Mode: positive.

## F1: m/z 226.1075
55.0545/69 C4H7+
80.0495/119 C5H6N+
101.0597/237 C5H9O2+
108.0444/320 C6H6NO+
120.0808/91 C8H10N+
122.0600/104 C7H8NO+
150.0913/206 C9H12NO+
162.0913/99 C10H12NO+
180.1019/999 C10H14NO2+
208.0969/503 C11H14NO3+
Annotation: Ion C11H16NO4+, likely [M+H]+ of C11H15NO4; structure open. Confidence 1.00. Elutes at 2.7 min.
Chance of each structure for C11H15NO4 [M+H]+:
5-[2-formyl-5-(hydroxymethyl)pyrrol-1-yl]pentanoic acid, O=Cc1ccc(CO)n1CCCCC(=O)O (in silico): 11%
something else: 89%

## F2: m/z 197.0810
81.0699/230 C6H9+
109.0648/257 C7H9O+
125.0233/53
133.0648/76 C9H9O+
137.0597/667 C8H9O2+
151.0753/71 C9H11O2+
153.0909/98
179.0703/52 C10H11O3+
181.0858/52
197.0808/999 C10H13O4+ precursor
Annotation: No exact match. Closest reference: Terrein, CCCC1CC(=O)C(=O)C1=O ([M+H]+ 155.0703), shifted by +42.0106 (+C2H2O). Ion C10H13O4+, neutral C10H12O4. The link is tentative. Elutes at 2.7 min.

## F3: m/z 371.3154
55.0545/56 C4H7+
57.0702/187 C4H9+ (*CCCC)
71.0856/231 C5H11+
83.0491/62
89.0597/56
101.0598/469 C5H9O2+
111.0441/447 C6H7O2+
129.0546/801 C6H9O3+
147.0652/999 C6H11O4+
148.0688/50
Annotation: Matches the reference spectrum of Di(2-ethylhexyl) adipate. Formula C22H42O4, ion [M+H]+, structure CCCCC(CC)COC(=O)CCCCC(=O)OCC(CC)CCCC. Compound class: Lipids and lipid-like molecules / Fatty Acyls. Elutes at 2.7 min.

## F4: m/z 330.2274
76.0757/104 C3H10NO+
81.0699/63 C6H9+
84.0808/39
115.0390/46 C5H7O3+
116.1070/999 C6H14NO+
117.1103/33
123.1168/273 C9H15+
142.1227/43 C8H16NO+
330.2273/648 C17H32NO5+ precursor
Annotation: Ion C17H32NO5+, likely [M+H]+ of C17H31NO5; structure open. Class: Fatty Acyls. Confidence 0.97. Elutes at 2.8 min.
Chance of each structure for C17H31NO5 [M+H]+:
COCCN1C(C)(C)CC(OC(=O)CCCC(=O)O)CC1(C)C (in silico): 9%
COCCN1C(C)(C)CC(OC(=O)CCC(=O)OC)CC1(C)C (in silico): 6%
something else: 85%

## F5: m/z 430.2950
170.1176/319 C9H16NO2+ (*c1c(O)c(C(C)CC)n(C)c1O)
182.1177/240 C10H16NO2+
214.1074/999 C10H16NO4+
253.0385/123
340.2272/107 C22H30NO2+
358.2375/116 C22H32NO3+ (*C1C=CC2CC(C)CC(C)C2C1C(=O)c1c(O)c(C(C)CC)n(C)c1O)
394.2733/153 C26H36NO2+
412.2845/719 C26H38NO3+
413.2884/132
430.2946/164 C26H40NO4+ precursor
Annotation: C26H39NO4, [M+H]+, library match (level 2). SMILES CCC(C)c1c(O)c(C(=O)C2C3C(C)CC(C)CC3C=CC2C2(C)OC2C)c(O)n1C. Elutes at 2.8 min.

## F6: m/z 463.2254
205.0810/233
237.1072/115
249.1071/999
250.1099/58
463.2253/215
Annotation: Not annotated. Elutes at 2.9 min.

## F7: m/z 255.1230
99.0441/153 C5H7O2+
145.1012/164 C11H13+
173.0962/512 C12H13O+
177.0910/187 C11H13O2+
191.1067/999 C12H15O2+
201.0912/195 C13H13O2+
209.1173/516 C12H17O3+
219.1016/522 C13H15O3+
237.1120/329 C13H17O4+
255.1217/262 C13H19O5+ precursor
Annotation: The ion is C13H19O5+. Confidence 1.00. Elutes at 2.9 min.

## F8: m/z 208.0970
84.9597/81
108.0444/62
120.0808/999 C8H10N+
131.0856/84
149.0961/74
156.0437/78
162.0912/201 C10H12NO+
163.1116/66
166.0863/380 C9H12NO2+
191.1067/86
Annotation: Formula C11H13NO3, ion [M+H]+. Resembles N-acetylphenylalanine (CC(=O)NC(Cc1ccccc1)C(=O)O) but not peak for peak; possibly an isomer. Belongs to Carboxylic acids and derivatives. Elutes at 2.9 min.

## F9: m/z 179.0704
95.0492/522 C6H7O+
105.0700/379 C8H9+
119.0492/246 C8H7O+
120.0446/177
133.0650/460 C9H9O+
133.1013/170
161.0596/701 C10H9O2+
161.0713/229
161.0958/152
179.0699/999 C10H11O3+ precursor
Annotation: The ion is C10H11O3+. Confidence 1.00. Elutes at 2.9 min.

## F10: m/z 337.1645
122.0545/274
123.0441/500 C7H7O2+
161.0962/565 C11H13O+
179.1067/919 C11H15O2+
255.1380/523 C17H19O2+
273.1487/335 C17H21O3+
283.1331/551 C18H19O3+
301.1435/841 C18H21O4+
319.1542/804 C18H23O5+
337.1639/999 C18H25O6+ precursor
Annotation: Ion C18H25O6+, likely [M+H]+ of C18H24O6; structure open. Confidence 0.93. Elutes at 3.1 min.

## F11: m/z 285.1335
139.0390/221 C7H7O3+
153.0547/390 C8H9O3+
161.0961/224 C11H13O+
179.1067/247 C11H15O2+
189.0911/999 C12H13O2+
207.1016/410 C12H15O3+
217.0859/827 C13H13O3+
235.0965/994 C13H15O4+
267.1228/307 C14H19O5+
285.1332/263 C14H21O6+ precursor
Annotation: The ion is C14H21O6+. Confidence 1.00. Elutes at 3.1 min.

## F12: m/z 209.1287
123.0916/37 C7H11N2+
137.1074/132 C8H13N2+
149.0963/38 C10H13O+
150.0550/40 C8H8NO2+
151.0391/49
163.1231/566 C10H15N2+
167.0702/35
191.0706/57
191.1185/320 C11H15N2O+
209.1289/999 C11H17N2O2+ precursor
Annotation: The ion is C11H17N2O2+. Confidence 0.98. Elutes at 3.2 min.

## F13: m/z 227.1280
69.0700/67 C5H9+
131.0857/57 C10H11+
141.0547/110 C7H9O3+
151.0754/84 C9H11O2+
153.0547/60 C8H9O3+
177.0911/63 C11H13O2+
181.1224/43 C11H17O2+
191.1068/86 C12H15O2+
209.1177/108 C12H17O3+
227.1278/999 C12H19O4+ precursor
Annotation: The ion is C12H19O4+. Confidence 1.00. Elutes at 3.3 min.

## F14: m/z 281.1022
69.0700/111 C5H9+
81.0699/156 C6H9+
95.0856/119 C7H11+
109.1012/120 C8H13+
123.1169/164
133.1013/135 C10H13+
183.0653/999 C9H11O4+
245.0809/429 C14H13O4+
258.0918/191
281.1028/143 C14H17O6+ precursor
Annotation: Ion C14H17O6+, likely [M+H]+ of C14H16O6; structure open. Confidence 0.76. Elutes at 3.3 min.

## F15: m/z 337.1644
99.0441/610 C5H7O2+
133.1012/507 C10H13+
161.0961/852 C11H13O+
175.1118/486 C12H15O+
177.1274/529 C12H17O+
179.1067/999 C11H15O2+
283.1329/509 C18H19O3+
301.1434/682 C18H21O4+
319.1539/589 C18H23O5+
337.1638/487 C18H25O6+ precursor
Annotation: The ion is C18H25O6+. Confidence 0.96. Elutes at 3.3 min.

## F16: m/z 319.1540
119.0855/260 C9H11+
125.0233/239 C6H5O3+
161.0961/999 C11H13O+
175.1118/227 C12H15O+
177.1274/376 C12H17O+
179.1066/517 C11H15O2+
255.1378/800 C17H19O2+
283.1331/315 C18H19O3+
301.1442/485 C18H21O4+
319.1535/575 C18H23O5+ precursor
Annotation: The ion is C18H23O5+. Confidence 1.00. Elutes at 3.4 min.

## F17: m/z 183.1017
55.0546/71 C4H7+
83.0492/40 C5H7O+
93.0335/38 C6H5O+
111.0441/225 C6H7O2+
113.9638/21
119.0856/34 C9H11+
123.0441/80 C7H7O2+
147.0805/28 C10H11O+
165.0911/206 C10H13O2+
183.1017/999 C10H15O3+ precursor
Annotation: Ion C10H15O3+, likely [M+H]+ of C10H14O3; structure open. Confidence 0.97. Elutes at 3.4 min.

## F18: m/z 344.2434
62.0604/56 C2H8NO+
81.0700/70 C6H9+
84.0809/40
95.0856/32
101.0234/47 C4H5O3+
102.0915/999 C5H12NO+
103.0948/33
123.1169/204 C9H15+
128.1072/37
344.2432/604 C18H34NO5+ precursor
Annotation: Ion C18H34NO5+, likely [M+H]+ of C18H33NO5; structure open. Class: Fatty Acyls. Confidence 0.95. Elutes at 3.4 min.
Chance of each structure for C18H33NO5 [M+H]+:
CCCOC(=O)CCC(=O)OC1CC(C)(C)N(CCO)C(C)(C)C1 (in silico): 7%
CC(C)OC(=O)CCC(=O)OC1CC(C)(C)N(CCO)C(C)(C)C1 (in silico): 4%
something else: 89%

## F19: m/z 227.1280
131.0857/155 C10H11+
149.0962/129 C10H13O+
151.0742/143
163.1118/141 C11H15O+
165.0886/129
181.1223/191 C11H17O2+
183.0652/269 C9H11O4+
191.1068/383 C12H15O2+
209.1172/478 C12H17O3+
227.1273/999 C12H19O4+ precursor
Annotation: The ion is best explained as C12H19O4+. Elutes at 3.4 min.

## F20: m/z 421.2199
237.0735/9 C10H14NaO5+
261.1832/13 C15H26NaO2+
263.1625/11 C14H24NaO3+
281.1724/10 C14H26NaO4+
331.1884/22 C18H28NaO4+
375.2141/53 C20H32NaO5+
385.2000/19
403.2101/117 C21H32NaO6+
404.2127/17
421.2201/999 C21H34NaO7+ precursor
Annotation: Ion C21H34NaO7+, likely [M+Na]+ of C21H34O7; structure open. Confidence 0.98. Elutes at 3.4 min.

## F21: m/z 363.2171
109.1013/500 C8H13+
119.0856/377 C9H11+
145.1013/770 C11H13+
159.1170/562 C12H15+
187.1483/999 C14H19+
201.1641/562 C15H21+
327.1955/792 C21H27O3+
345.0965/482
345.2058/934 C21H29O4+
363.2156/502 C21H31O5+ precursor
Annotation: The ion is C21H31O5+. Confidence 1.00. Elutes at 3.4 min.

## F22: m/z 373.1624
102.0915/17
129.0546/12 C6H9O3+
147.0652/13 C6H11O4+
177.0523/43 C8H10NaO3+
201.0888/118 C11H14NaO2+
219.0993/195 C11H16NaO3+
220.1026/13
225.1599/18
345.2027/19
373.1612/999 C19H26NaO6+ precursor
Annotation: Ion C19H26NaO6+, likely [M+Na]+ of C19H26O6; structure open. Confidence 0.93. Elutes at 3.5 min.

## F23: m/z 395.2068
95.0856/999 C7H11+
109.1013/601 C8H13+
123.0441/978 C7H7O2+
145.1012/441 C11H13+
313.1799/752 C20H25O3+
331.1904/725 C20H27O4+
341.1749/764 C21H25O4+
359.1853/684 C21H27O5+
377.1555/416
377.1964/548 C21H29O6+
Annotation: Ion C21H31O7+, likely [M+H]+ of C21H30O7; structure open. Confidence 0.76. Elutes at 3.5 min.

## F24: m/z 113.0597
67.0544/53 C5H7+
68.0496/57
69.0336/620 C4H5O+
69.0700/48 C5H9+
70.0289/76
79.0543/65
95.0491/31 C6H7O+
96.0080/49
96.0808/98
113.0598/999 C6H9O2+ precursor
Annotation: The ion is C6H9O2+. Confidence 1.00. Elutes at 3.5 min.
Chance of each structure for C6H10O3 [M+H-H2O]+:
(Hydroxyethyl)methacrylate, C=C(C)C(=O)OCCO: 39%
something else: 61%

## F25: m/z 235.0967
161.0961/161 C11H13O+
174.0676/92
175.0754/327 C11H11O2+
185.0598/177 C12H9O2+
189.0911/292 C12H13O2+
217.0860/999 C13H13O3+
218.0894/62
235.0964/176 C13H15O4+ precursor
Annotation: Ion C13H15O4+, likely [M+H]+ of C13H14O4; structure open. Confidence 0.94. Elutes at 3.5 min.

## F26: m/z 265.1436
55.0546/286 C4H7+
101.0598/237 C5H9O2+
119.0856/267 C9H11+
147.0805/475 C10H11O+
168.0783/318 C9H12O3+•
199.1119/263 C14H15O+
217.1224/265 C14H17O2+
219.1378/249 C14H19O2+
229.1224/418 C15H17O2+
247.1328/999 C15H19O3+
Annotation: The ion is C15H21O4+. Confidence 1.00. Elutes at 3.5 min.

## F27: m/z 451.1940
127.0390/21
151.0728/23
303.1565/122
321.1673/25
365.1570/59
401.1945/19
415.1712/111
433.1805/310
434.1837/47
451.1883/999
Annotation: No confident match or formula. Elutes at 3.5 min.

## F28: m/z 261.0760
187.0754/136 C12H11O2+
191.0703/55 C11H11O3+
199.0756/61 C13H11O2+
215.0703/226 C13H11O3+
217.0860/891 C13H13O3+
218.0894/61
219.0652/77 C12H11O4+
233.0809/301 C13H13O4+
243.0653/389 C14H11O4+
261.0758/999 C14H13O5+ precursor
Annotation: The ion is C14H13O5+. Confidence 1.00. Elutes at 3.5 min.

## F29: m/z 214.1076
57.0702/96 C4H9+
85.0648/61 C5H9O+
86.0965/86 C5H12N+
121.0285/32
123.0441/65 C7H7O2+
172.0969/999 C8H14NO3+
173.1002/51
187.0757/46
196.0969/37
214.1072/243 C10H16NO4+ precursor
Annotation: The ion is C10H16NO4+. Confidence 1.00. Elutes at 3.6 min.

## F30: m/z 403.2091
245.1513/51 C14H22NaO2+
263.1620/340 C14H24NaO3+
264.1652/33
385.2000/39
403.2095/999 C21H32NaO6+ precursor
Annotation: Ion C21H32NaO6+, likely [M+Na]+ of C21H32O6; structure open. Confidence 0.98. Elutes at 3.6 min.

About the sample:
Species: Alternaria
Mass spectrometer: Q Exactive
Study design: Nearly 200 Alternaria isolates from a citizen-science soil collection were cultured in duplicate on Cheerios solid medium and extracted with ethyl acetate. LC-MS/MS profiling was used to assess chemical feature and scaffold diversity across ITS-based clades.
Sample: method: C18 reverse phase, positive ESI, Q Exactive; material: fungal culture extract; extract: ethyl acetate; time: 3 weeks
Data set: Chemical and Genetic Fungal Diversity
Tags: LCMS, ALTERNARIA
MassIVE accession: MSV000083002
